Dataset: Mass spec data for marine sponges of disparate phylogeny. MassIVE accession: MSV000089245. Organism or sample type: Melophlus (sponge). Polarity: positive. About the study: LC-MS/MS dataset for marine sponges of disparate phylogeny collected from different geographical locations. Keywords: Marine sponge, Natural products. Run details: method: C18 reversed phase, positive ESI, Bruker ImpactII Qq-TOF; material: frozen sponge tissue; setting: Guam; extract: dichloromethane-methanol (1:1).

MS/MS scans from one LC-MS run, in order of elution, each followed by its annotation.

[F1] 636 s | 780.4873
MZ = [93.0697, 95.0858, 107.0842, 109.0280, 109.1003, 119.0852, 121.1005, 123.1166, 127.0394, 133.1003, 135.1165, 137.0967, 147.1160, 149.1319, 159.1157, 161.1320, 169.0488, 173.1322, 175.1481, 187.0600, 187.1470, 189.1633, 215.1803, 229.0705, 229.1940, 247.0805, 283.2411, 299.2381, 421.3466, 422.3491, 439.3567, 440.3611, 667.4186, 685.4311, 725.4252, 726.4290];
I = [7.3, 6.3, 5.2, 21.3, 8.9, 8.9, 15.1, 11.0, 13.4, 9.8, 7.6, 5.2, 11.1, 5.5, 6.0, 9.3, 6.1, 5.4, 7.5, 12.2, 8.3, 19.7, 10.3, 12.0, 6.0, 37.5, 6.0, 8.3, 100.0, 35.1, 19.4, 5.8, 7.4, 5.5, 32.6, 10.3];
Composition C42H70NO12+; not identified further. Estimated probability 0.99.
Peak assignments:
  685.4311: C40H61O9+ (loss of C2H9NO3)
  667.4186: C40H59O8+ (loss of C2H11NO4)
  439.3567: C30H47O2+
  421.3466: C30H45O+
  299.2381: C21H31O+
  283.2411: C21H31+
  247.0805: C10H15O7+
  229.1940: C17H25+
  229.0705: C10H13O6+
  215.1803: C16H23+
  189.1633: C14H21+
  187.1470: C14H19+
  187.0600: C8H11O5+
  175.1481: C13H19+
  173.1322: C13H17+
  169.0488: C8H9O4+
  161.1320: C12H17+
  159.1157: C12H15+
  149.1319: C11H17+
  147.1160: C11H15+
  137.0967: C9H13O+
  135.1165: C10H15+
  133.1003: C10H13+
  127.0394: C6H7O3+
  123.1166: C9H15+
  121.1005: C9H13+
  119.0852: C9H11+
  109.1003: C8H13+
  109.0280: C6H5O2+
  107.0842: C8H11+
  95.0858: C7H11+
  93.0697: C7H9+

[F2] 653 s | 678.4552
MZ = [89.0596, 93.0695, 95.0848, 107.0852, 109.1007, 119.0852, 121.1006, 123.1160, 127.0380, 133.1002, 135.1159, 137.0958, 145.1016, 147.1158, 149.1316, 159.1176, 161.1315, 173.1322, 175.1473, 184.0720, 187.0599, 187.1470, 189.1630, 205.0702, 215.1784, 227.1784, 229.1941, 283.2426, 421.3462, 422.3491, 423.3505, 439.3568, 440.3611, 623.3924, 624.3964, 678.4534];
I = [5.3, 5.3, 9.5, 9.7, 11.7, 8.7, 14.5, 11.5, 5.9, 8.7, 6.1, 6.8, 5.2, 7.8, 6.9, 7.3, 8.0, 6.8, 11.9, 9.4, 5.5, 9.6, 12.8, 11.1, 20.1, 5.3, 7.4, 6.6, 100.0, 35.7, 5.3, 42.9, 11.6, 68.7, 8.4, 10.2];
Composition C38H64NO9+; not identified further. Estimated probability 0.98.
Peak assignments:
  678.4534: C38H64NO9+ (precursor)
  439.3568: C30H47O2+
  421.3462: C30H45O+
  283.2426: C21H31+
  229.1941: C17H25+
  227.1784: C17H23+
  215.1784: C16H23+
  205.0702: C8H13O6+
  189.1630: C14H21+
  187.1470: C14H19+
  187.0599: C8H11O5+
  175.1473: C13H19+
  173.1322: C13H17+
  161.1315: C12H17+
  159.1176: C12H15+
  149.1316: C11H17+
  147.1158: C11H15+
  145.1016: C11H13+
  137.0958: C9H13O+
  135.1159: C10H15+
  133.1002: C10H13+
  127.0380: C6H7O3+
  123.1160: C9H15+
  121.1006: C9H13+
  119.0852: C9H11+
  109.1007: C8H13+
  107.0852: C8H11+
  95.0848: C7H11+
  93.0695: C7H9+

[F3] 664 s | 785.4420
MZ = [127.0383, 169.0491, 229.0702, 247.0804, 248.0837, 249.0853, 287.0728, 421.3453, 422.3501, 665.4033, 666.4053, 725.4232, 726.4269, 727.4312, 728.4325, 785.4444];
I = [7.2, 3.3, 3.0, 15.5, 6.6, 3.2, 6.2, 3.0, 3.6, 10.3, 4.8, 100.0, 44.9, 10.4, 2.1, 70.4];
C42H66NaO12+; most likely C42H66O12 as [M+Na]+. No structure assigned. Estimated probability 0.99.
Peak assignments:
  785.4444: C42H66NaO12+ (precursor)
  287.0728: C10H16NaO8+
  247.0804: C10H15O7+
  127.0383: C6H7O3+

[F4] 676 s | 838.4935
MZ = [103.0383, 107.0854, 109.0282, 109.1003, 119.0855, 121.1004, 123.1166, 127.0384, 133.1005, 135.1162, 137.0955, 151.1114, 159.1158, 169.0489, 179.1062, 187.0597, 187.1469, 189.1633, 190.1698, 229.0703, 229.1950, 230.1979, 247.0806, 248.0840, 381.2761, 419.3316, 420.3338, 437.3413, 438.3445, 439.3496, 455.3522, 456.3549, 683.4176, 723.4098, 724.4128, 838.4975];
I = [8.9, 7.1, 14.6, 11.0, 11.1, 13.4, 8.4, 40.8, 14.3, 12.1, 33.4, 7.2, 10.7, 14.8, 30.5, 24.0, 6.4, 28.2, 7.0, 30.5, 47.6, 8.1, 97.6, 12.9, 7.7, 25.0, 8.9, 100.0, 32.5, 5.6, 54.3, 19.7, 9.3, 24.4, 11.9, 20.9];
C44H72NO14+; most likely C44H68O14 as [M+NH4]+. No structure assigned. Estimated probability 0.99.
Peak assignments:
  838.4975: C44H72NO14+ (precursor)
  723.4098: C42H59O10+ (loss of C2H13NO4)
  683.4176: C33H63O14+ (loss of C11H9N)
  455.3522: C30H47O3+
  437.3413: C30H45O2+
  419.3316: C30H43O+
  381.2761: C26H37O2+
  247.0806: C10H15O7+
  229.1950: C17H25+
  229.0703: C10H13O6+
  189.1633: C14H21+
  187.1469: C14H19+
  187.0597: C8H11O5+
  179.1062: C11H15O2+
  169.0489: C8H9O4+
  159.1158: C12H15+
  151.1114: C10H15O+
  137.0955: C9H13O+
  135.1162: C10H15+
  133.1005: C10H13+
  127.0384: C6H7O3+
  123.1166: C9H15+
  121.1004: C9H13+
  119.0855: C9H11+
  109.1003: C8H13+
  109.0282: C6H5O2+
  107.0854: C8H11+
  103.0383: C4H7O3+

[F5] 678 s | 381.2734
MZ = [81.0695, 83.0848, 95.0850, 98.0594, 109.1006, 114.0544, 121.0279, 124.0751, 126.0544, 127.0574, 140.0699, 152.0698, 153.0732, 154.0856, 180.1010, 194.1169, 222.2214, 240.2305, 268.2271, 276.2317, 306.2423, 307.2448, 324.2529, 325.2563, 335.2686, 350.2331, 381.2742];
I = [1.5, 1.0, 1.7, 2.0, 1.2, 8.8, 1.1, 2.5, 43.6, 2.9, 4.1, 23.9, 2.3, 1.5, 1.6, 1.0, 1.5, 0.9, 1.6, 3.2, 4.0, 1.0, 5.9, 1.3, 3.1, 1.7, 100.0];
C21H37N2O4+; most likely C21H36N2O4 as [M+H]+. No structure assigned. Estimated probability 0.74.
Peak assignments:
  381.2742: C21H37N2O4+ (precursor)
  335.2686: C20H35N2O2+ (loss of CH2O2)
  324.2529: C19H34NO3+ (loss of C2H3NO)
  306.2423: C19H32NO2+ (loss of C2H5NO2)
  276.2317: C18H30NO+ (loss of C3H7NO3)
  152.0698: C8H10NO2+
  140.0699: C7H10NO2+
  126.0544: C6H8NO2+
  124.0751: C7H10NO+
  114.0544: C5H8NO2+
  98.0594: C5H8NO+

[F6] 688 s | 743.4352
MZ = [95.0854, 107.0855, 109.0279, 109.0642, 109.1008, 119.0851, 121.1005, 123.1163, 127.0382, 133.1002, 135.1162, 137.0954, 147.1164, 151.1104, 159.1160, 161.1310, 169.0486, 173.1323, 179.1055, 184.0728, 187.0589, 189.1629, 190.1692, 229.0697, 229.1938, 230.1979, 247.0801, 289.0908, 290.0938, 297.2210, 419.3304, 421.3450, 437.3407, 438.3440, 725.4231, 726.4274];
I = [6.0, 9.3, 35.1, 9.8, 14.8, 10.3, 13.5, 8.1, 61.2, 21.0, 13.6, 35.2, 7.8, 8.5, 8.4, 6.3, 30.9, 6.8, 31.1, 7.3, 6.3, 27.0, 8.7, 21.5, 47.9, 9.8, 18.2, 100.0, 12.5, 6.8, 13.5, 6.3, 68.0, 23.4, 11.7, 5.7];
Composition C42H63O11+; not identified further. Estimated probability 0.93.
Peak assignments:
  725.4231: C42H61O10+ (loss of H2O)
  437.3407: C30H45O2+
  421.3450: C30H45O+
  419.3304: C30H43O+
  297.2210: C21H29O+
  289.0908: C12H17O8+
  247.0801: C10H15O7+
  229.1938: C17H25+
  229.0697: C10H13O6+
  189.1629: C14H21+
  187.0589: C8H11O5+
  179.1055: C11H15O2+
  173.1323: C13H17+
  169.0486: C8H9O4+
  161.1310: C12H17+
  159.1160: C12H15+
  151.1104: C10H15O+
  147.1164: C11H15+
  137.0954: C9H13O+
  135.1162: C10H15+
  133.1002: C10H13+
  127.0382: C6H7O3+
  123.1163: C9H15+
  121.1005: C9H13+
  119.0851: C9H11+
  109.1008: C8H13+
  109.0642: C7H9O+
  109.0279: C6H5O2+
  107.0855: C8H11+
  95.0854: C7H11+

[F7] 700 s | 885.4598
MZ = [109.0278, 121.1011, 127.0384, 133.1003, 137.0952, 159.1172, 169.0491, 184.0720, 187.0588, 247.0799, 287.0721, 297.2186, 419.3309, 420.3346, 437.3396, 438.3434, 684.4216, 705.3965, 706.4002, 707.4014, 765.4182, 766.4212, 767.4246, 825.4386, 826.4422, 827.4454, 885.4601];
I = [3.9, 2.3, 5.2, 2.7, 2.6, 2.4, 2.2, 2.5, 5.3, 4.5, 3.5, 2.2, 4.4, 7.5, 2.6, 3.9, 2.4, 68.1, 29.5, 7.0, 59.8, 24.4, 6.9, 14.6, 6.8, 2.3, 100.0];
C46H70NaO15+; most likely C46H70O15 as [M+Na]+. No structure assigned. Estimated probability 0.97.
Peak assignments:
  885.4601: C46H70NaO15+ (precursor)
  825.4386: C44H66NaO13+ (loss of C2H4O2)
  705.3965: C40H58NaO9+ (loss of C6H12O6)
  419.3309: C30H43O+
  287.0721: C10H16NaO8+
  187.0588: C8H11O5+
  127.0384: C6H7O3+
  109.0278: C6H5O2+

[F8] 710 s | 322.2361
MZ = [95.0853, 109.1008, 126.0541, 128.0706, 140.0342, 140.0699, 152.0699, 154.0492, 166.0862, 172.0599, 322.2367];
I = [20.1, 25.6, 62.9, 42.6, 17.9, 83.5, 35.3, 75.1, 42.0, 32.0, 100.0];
Composition C19H32NO3+; not identified further. Estimated probability 0.99.
Peak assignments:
  322.2367: C19H32NO3+ (precursor)
  166.0862: C9H12NO2+ (loss of C10H20O)
  154.0492: C7H8NO3+ (loss of C12H24)
  152.0699: C8H10NO2+ (loss of C11H22O)
  140.0699: C7H10NO2+ (loss of C12H22O)
  140.0342: C6H6NO3+ (loss of C13H26)
  128.0706: C6H10NO2+ (loss of C13H22O)
  126.0541: C6H8NO2+ (loss of C13H24O)
  109.1008: C8H13+
  95.0853: C7H11+

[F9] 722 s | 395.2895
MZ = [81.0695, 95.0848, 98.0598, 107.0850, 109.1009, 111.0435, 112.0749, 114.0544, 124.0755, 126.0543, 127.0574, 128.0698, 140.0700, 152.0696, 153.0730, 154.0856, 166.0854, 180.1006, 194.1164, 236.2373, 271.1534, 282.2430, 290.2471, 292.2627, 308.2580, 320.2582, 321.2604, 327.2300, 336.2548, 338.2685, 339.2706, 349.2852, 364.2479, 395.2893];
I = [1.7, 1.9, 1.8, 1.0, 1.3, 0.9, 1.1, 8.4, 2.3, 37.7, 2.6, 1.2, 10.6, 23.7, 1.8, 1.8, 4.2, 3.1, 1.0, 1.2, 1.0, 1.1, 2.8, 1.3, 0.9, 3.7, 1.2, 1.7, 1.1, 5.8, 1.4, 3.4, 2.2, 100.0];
Composition C22H39N2O4+; not identified further. Estimated probability 1.00.
Peak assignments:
  395.2893: C22H39N2O4+ (precursor)
  364.2479: C21H34NO4+ (loss of CH5N)
  349.2852: C21H37N2O2+ (loss of CH2O2)
  338.2685: C20H36NO3+ (loss of C2H3NO)
  320.2582: C20H34NO2+ (loss of C2H5NO2)
  290.2471: C19H32NO+ (loss of C3H7NO3)
  180.1006: C10H14NO2+
  166.0854: C9H12NO2+
  154.0856: C8H12NO2+
  152.0696: C8H10NO2+
  140.0700: C7H10NO2+
  126.0543: C6H8NO2+
  124.0755: C7H10NO+
  114.0544: C5H8NO2+
  98.0598: C5H8NO+
  95.0848: C7H11+
  81.0695: C6H9+

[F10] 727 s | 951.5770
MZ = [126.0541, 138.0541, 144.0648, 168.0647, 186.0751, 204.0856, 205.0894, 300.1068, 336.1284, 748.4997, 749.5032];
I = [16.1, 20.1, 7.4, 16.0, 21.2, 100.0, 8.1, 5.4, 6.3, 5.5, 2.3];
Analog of Sarasinoside N (CC(=O)NC1C(OC2COC(OC3CCC4(C)C5=C(CCC4C3(C)C)C3CCC(C(C)CC(=O)C=C(C)C)C3(C)CC5)C(OC3OC(CO)C(O)C(O)C3NC(C)=O)C2O)OC(CO)C(O)C1O); mass difference -13.9793, +H2 -O. Formula C50H82N2O15, [M+H]+. Suggests a carbonyl reduced to CH2.
Peak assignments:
  748.4997: C42H70NO10+
  336.1284: C13H22NO9+
  300.1068: C13H18NO7+
  204.0856: C8H14NO5+
  186.0751: C8H12NO4+
  168.0647: C8H10NO3+
  144.0648: C6H10NO3+
  138.0541: C7H8NO2+
  126.0541: C6H8NO2+

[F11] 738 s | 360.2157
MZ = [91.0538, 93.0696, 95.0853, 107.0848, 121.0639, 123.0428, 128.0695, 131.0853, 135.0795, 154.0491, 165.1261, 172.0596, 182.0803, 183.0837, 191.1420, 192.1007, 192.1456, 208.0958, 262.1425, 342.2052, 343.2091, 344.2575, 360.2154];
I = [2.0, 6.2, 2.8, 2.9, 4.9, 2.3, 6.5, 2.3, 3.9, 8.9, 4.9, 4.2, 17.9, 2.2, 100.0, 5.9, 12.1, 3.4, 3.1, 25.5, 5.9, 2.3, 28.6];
Composition C21H30NO4+; not identified further. Estimated probability 0.99.
Peak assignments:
  360.2154: C21H30NO4+ (precursor)
  342.2052: C21H28NO3+ (loss of H2O)
  192.1007: C11H14NO2+ (loss of C10H16O2)
  191.1420: C13H19O+ (loss of C8H11NO3)
  182.0803: C9H12NO3+ (loss of C12H18O)
  172.0596: C7H10NO4+ (loss of C14H20)
  165.1261: C11H17O+ (loss of C10H13NO3)
  154.0491: C7H8NO3+
  128.0695: C6H10NO2+
  121.0639: C8H9O+
  93.0696: C7H9+

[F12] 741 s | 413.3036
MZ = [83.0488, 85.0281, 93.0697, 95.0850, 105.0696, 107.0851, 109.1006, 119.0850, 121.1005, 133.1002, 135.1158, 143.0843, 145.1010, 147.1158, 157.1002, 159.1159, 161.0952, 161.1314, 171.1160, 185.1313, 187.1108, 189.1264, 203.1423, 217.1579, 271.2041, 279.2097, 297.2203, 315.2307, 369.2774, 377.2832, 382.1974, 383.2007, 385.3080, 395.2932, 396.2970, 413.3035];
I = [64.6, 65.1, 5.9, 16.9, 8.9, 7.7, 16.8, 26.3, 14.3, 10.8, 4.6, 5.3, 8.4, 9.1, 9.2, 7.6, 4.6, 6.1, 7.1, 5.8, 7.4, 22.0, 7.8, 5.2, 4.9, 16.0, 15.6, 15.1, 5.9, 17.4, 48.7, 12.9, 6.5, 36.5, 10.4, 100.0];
Composition C27H41O3+; not identified further. Estimated probability 1.00.
Peak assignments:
  413.3035: C27H41O3+ (precursor)
  395.2932: C27H39O2+ (loss of H2O)
  385.3080: C26H41O2+ (loss of CO)
  377.2832: C27H37O+ (loss of 2 H2O)
  369.2774: C25H37O2+ (loss of C2H4O)
  315.2307: C21H31O2+ (loss of C6H10O)
  297.2203: C21H29O+ (loss of C6H12O2)
  279.2097: C21H27+ (loss of C6H14O3)
  271.2041: C19H27O+ (loss of C8H14O2)
  217.1579: C15H21O+ (loss of C12H20O2)
  203.1423: C14H19O+
  189.1264: C13H17O+
  187.1108: C13H15O+
  185.1313: C14H17+
  171.1160: C13H15+
  161.1314: C12H17+
  161.0952: C11H13O+
  159.1159: C12H15+
  157.1002: C12H13+
  147.1158: C11H15+
  145.1010: C11H13+
  143.0843: C11H11+
  135.1158: C10H15+
  133.1002: C10H13+
  121.1005: C9H13+
  119.0850: C9H11+
  109.1006: C8H13+
  107.0851: C8H11+
  105.0696: C8H9+
  95.0850: C7H11+
  93.0697: C7H9+
  85.0281: C4H5O2+
  83.0488: C5H7O+

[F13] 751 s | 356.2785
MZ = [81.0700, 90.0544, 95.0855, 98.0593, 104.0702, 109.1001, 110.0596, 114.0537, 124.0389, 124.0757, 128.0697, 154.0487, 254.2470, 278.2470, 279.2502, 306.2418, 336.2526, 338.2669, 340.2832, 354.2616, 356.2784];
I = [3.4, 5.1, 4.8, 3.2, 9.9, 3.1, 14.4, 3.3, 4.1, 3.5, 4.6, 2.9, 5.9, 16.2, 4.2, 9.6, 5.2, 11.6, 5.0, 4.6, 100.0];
C20H38NO4+; most likely C20H37NO4 as [M+H]+. No structure assigned. Estimated probability 0.91.
Peak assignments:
  356.2784: C20H38NO4+ (precursor)
  338.2669: C20H36NO3+ (loss of H2O)
  306.2418: C19H32NO2+ (loss of CH6O2)
  278.2470: C18H32NO+ (loss of C2H6O3)
  254.2470: C16H32NO+ (loss of C4H6O3)
  154.0487: C7H8NO3+
  128.0697: C6H10NO2+
  124.0757: C7H10NO+
  124.0389: C6H6NO2+
  114.0537: C5H8NO2+
  110.0596: C6H8NO+
  109.1001: C8H13+
  104.0702: C4H10NO2+
  98.0593: C5H8NO+
  95.0855: C7H11+
  90.0544: C3H8NO2+
  81.0700: C6H9+

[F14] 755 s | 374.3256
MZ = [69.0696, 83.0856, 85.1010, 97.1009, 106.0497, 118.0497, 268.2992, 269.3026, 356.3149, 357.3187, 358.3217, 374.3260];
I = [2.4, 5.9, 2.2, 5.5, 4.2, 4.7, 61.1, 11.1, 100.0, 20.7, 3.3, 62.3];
C21H44NO4+; most likely C21H43NO4 as [M+H]+. No structure assigned. Estimated probability 0.98.
Peak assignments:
  374.3260: C21H44NO4+ (precursor)
  356.3149: C21H42NO3+ (loss of H2O)
  268.2992: C18H38N+ (loss of C3H6O4)
  118.0497: C4H8NO3+
  106.0497: C3H8NO3+
  97.1009: C7H13+
  83.0856: C6H11+

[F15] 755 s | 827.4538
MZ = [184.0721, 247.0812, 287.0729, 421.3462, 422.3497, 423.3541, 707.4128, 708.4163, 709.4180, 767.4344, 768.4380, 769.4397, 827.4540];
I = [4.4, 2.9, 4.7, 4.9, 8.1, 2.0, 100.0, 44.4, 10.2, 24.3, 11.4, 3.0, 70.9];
C44H68NaO13+; most likely C44H68O13 as [M+Na]+. No structure assigned. Estimated probability 0.98.
Peak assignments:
  827.4540: C44H68NaO13+ (precursor)
  421.3462: C30H45O+
  287.0729: C10H16NaO8+

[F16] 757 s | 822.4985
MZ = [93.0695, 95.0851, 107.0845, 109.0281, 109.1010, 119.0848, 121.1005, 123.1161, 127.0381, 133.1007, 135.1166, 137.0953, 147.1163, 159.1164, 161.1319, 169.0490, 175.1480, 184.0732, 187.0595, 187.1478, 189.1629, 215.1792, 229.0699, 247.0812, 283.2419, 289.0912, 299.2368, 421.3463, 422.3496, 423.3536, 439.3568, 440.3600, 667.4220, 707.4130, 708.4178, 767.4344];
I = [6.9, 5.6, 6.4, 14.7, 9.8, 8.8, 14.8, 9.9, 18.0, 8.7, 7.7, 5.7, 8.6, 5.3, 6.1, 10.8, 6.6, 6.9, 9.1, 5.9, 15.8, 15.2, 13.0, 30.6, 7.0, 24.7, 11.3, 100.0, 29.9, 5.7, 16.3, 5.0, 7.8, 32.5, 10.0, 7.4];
C44H72NO13+; most likely C44H68O13 as [M+NH4]+. No structure assigned. Likely class: Prenol lipids. Estimated probability 0.98.
Peak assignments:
  707.4130: C42H59O9+ (loss of C2H13NO4)
  667.4220: C33H63O13+ (loss of C11H9N)
  439.3568: C30H47O2+
  421.3463: C30H45O+
  299.2368: C21H31O+
  289.0912: C12H17O8+
  283.2419: C21H31+
  247.0812: C10H15O7+
  229.0699: C10H13O6+
  215.1792: C16H23+
  189.1629: C14H21+
  187.1478: C14H19+
  187.0595: C8H11O5+
  175.1480: C13H19+
  169.0490: C8H9O4+
  161.1319: C12H17+
  159.1164: C12H15+
  147.1163: C11H15+
  137.0953: C9H13O+
  135.1166: C10H15+
  133.1007: C10H13+
  127.0381: C6H7O3+
  123.1161: C9H15+
  121.1005: C9H13+
  119.0848: C9H11+
  109.1010: C8H13+
  109.0281: C6H5O2+
  107.0845: C8H11+
  95.0851: C7H11+
  93.0695: C7H9+

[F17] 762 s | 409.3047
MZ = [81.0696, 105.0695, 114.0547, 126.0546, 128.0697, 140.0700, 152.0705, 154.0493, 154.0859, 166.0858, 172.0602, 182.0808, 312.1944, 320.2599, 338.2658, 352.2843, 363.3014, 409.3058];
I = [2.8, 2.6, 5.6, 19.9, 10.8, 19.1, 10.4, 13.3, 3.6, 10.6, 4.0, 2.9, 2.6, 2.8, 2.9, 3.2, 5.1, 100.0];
Composition C23H41N2O4+; not identified further. Estimated probability 1.00.
Peak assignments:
  409.3058: C23H41N2O4+ (precursor)
  363.3014: C22H39N2O2+ (loss of CH2O2)
  352.2843: C21H38NO3+ (loss of C2H3NO)
  338.2658: C20H36NO3+ (loss of C3H5NO)
  320.2599: C20H34NO2+ (loss of C3H7NO2)
  182.0808: C9H12NO3+
  172.0602: C7H10NO4+
  166.0858: C9H12NO2+
  154.0859: C8H12NO2+
  154.0493: C7H8NO3+
  152.0705: C8H10NO2+
  140.0700: C7H10NO2+
  128.0697: C6H10NO2+
  126.0546: C6H8NO2+
  114.0547: C5H8NO2+
  105.0695: C8H9+
  81.0696: C6H9+

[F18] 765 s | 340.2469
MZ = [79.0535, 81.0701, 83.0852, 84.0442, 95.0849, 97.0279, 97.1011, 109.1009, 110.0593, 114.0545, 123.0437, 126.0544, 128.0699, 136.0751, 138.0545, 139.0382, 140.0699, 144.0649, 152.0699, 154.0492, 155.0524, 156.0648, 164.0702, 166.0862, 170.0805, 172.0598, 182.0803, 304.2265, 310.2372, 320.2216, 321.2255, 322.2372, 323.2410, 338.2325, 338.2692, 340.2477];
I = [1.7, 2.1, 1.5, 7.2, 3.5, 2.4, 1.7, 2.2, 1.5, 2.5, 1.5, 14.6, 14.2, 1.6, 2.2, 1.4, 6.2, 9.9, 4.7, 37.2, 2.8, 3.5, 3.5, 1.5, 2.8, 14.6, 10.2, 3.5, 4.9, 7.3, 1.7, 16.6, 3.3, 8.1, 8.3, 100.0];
C19H34NO4+; most likely C19H33NO4 as [M+H]+. No structure assigned. Estimated probability 0.94.
Peak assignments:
  340.2477: C19H34NO4+ (precursor)
  322.2372: C19H32NO3+ (loss of H2O)
  310.2372: C18H32NO3+ (loss of CH2O)
  304.2265: C19H30NO2+ (loss of 2 H2O)
  182.0803: C9H12NO3+ (loss of C10H22O)
  172.0598: C7H10NO4+ (loss of C12H24)
  170.0805: C8H12NO3+ (loss of C11H22O)
  166.0862: C9H12NO2+ (loss of C10H22O2)
  164.0702: C9H10NO2+ (loss of C10H24O2)
  156.0648: C7H10NO3+ (loss of C12H24O)
  154.0492: C7H8NO3+ (loss of C12H26O)
  152.0699: C8H10NO2+ (loss of C11H24O2)
  144.0649: C6H10NO3+ (loss of C13H24O)
  140.0699: C7H10NO2+
  138.0545: C7H8NO2+
  136.0751: C8H10NO+
  128.0699: C6H10NO2+
  126.0544: C6H8NO2+
  123.0437: C7H7O2+
  114.0545: C5H8NO2+
  110.0593: C6H8NO+
  109.1009: C8H13+
  97.1011: C7H13+
  97.0279: C5H5O2+
  95.0849: C7H11+
  84.0442: C4H6NO+
  81.0701: C6H9+
  79.0535: C6H7+
